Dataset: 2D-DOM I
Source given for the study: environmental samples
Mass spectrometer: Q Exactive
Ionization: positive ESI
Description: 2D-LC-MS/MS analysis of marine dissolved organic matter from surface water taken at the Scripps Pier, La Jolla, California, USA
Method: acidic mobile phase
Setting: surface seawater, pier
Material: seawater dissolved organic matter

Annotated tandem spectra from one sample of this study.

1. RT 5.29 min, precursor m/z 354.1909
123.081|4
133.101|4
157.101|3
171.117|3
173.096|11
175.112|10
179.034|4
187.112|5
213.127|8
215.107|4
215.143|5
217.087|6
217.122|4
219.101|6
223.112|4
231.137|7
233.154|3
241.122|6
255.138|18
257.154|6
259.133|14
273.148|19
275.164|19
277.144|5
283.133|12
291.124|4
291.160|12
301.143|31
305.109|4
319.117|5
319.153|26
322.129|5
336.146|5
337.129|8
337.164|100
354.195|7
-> C18H28NO6+; most likely C18H24O6 as [M+NH4]+. No structure assigned.
Fragment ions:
  133.101 = C10H13+
  173.096 = C12H13O+ (loss of C6H15NO5)
  175.112 = C12H15O+ (loss of C6H13NO5)
  179.034 = C9H7O4+ (loss of C9H21NO2)
  187.112 = C13H15O+ (loss of C5H13NO5)
  213.127 = C15H17O+ (loss of C3H11NO5)
  215.143 = C15H19O+ (loss of C3H9NO5)
  217.122 = C14H17O2+ (loss of C4H11NO4)
  219.101 = C13H15O3+ (loss of C5H13NO3)
  223.112 = C16H15O+ (loss of C2H13NO5)
  255.138 = C17H19O2+ (loss of CH9NO4)
  257.154 = C17H21O2+ (loss of CH7NO4)
  259.133 = C16H19O3+ (loss of C2H9NO3)
  273.148 = C17H21O3+ (loss of CH7NO3)
  277.144 = C16H21O4+ (loss of C2H7NO2)
  283.133 = C18H19O3+ (loss of H9NO3)
  291.124 = C16H19O5+ (loss of C2H9NO)
  291.160 = C17H23O4+ (loss of CH5NO2)
  301.143 = C18H21O4+ (loss of 2 H2O + NH3)
  337.164 = C18H25O6+ (loss of NH3)
  354.195 = precursor

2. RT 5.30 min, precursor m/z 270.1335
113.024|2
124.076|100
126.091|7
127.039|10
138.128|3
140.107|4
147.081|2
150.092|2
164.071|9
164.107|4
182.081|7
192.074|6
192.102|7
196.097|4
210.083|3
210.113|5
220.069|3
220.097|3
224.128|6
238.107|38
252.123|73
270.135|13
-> C13H20NO5+; most likely C13H19NO5 as [M+H]+. No structure assigned.
Fragment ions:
  124.076 = C7H10NO+ (loss of C6H10O4)
  126.091 = C7H12NO+ (loss of C6H8O4)
  127.039 = C6H7O3+ (loss of C7H13NO2)
  140.107 = C8H14NO+ (loss of C5H6O4)
  164.071 = C9H10NO2+ (loss of C4H10O3)
  164.107 = C10H14NO+ (loss of C3H6O4)
  182.081 = C9H12NO3+ (loss of C4H8O2)
  192.102 = C11H14NO2+ (loss of C2H6O3)
  210.113 = C11H16NO3+ (loss of C2H4O2)
  224.128 = C12H18NO3+ (loss of CH2O2)
  238.107 = C12H16NO4+ (loss of CH4O)
  252.123 = C13H18NO4+ (loss of H2O)
  270.135 = precursor

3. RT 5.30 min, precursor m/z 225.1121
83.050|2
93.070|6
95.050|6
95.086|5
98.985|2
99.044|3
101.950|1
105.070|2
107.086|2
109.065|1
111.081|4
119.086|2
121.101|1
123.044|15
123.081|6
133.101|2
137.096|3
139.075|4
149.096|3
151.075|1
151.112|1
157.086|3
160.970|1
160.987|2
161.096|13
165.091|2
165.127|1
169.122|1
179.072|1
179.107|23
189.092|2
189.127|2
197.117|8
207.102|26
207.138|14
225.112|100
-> C12H17O4+; most likely C12H16O4 as [M+H]+. No structure assigned.
Fragment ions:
  83.050 = C5H7O+ (loss of C7H10O3)
  93.070 = C7H9+ (loss of C5H8O4)
  95.050 = C6H7O+ (loss of C6H10O3)
  95.086 = C7H11+ (loss of C5H6O4)
  99.044 = C5H7O2+ (loss of C7H10O2)
  105.070 = C8H9+ (loss of C4H8O4)
  107.086 = C8H11+ (loss of C4H6O4)
  109.065 = C7H9O+ (loss of C5H8O3)
  111.081 = C7H11O+ (loss of C5H6O3)
  119.086 = C9H11+ (loss of C3H6O4)
  121.101 = C9H13+ (loss of C3H4O4)
  123.044 = C7H7O2+ (loss of C5H10O2)
  123.081 = C8H11O+ (loss of C4H6O3)
  133.101 = C10H13+ (loss of C2H4O4)
  137.096 = C9H13O+ (loss of C3H4O3)
  139.075 = C8H11O2+ (loss of C4H6O2)
  149.096 = C10H13O+ (loss of C2H4O3)
  151.075 = C9H11O2+ (loss of C3H6O2)
  151.112 = C10H15O+ (loss of C2H2O3)
  157.086 = C8H13O3+ (loss of C4H4O)
  161.096 = C11H13O+ (loss of CH2O2 + H2O)
  165.091 = C10H13O2+ (loss of C2H4O2)
  169.122 = C10H17O2+ (loss of C2O2)
  179.107 = C11H15O2+ (loss of CH2O2)
  189.092 = C12H13O2+ (loss of 2 H2O)
  197.117 = C11H17O3+ (loss of CO)
  207.102 = C12H15O3+ (loss of H2O)
  225.112 = precursor
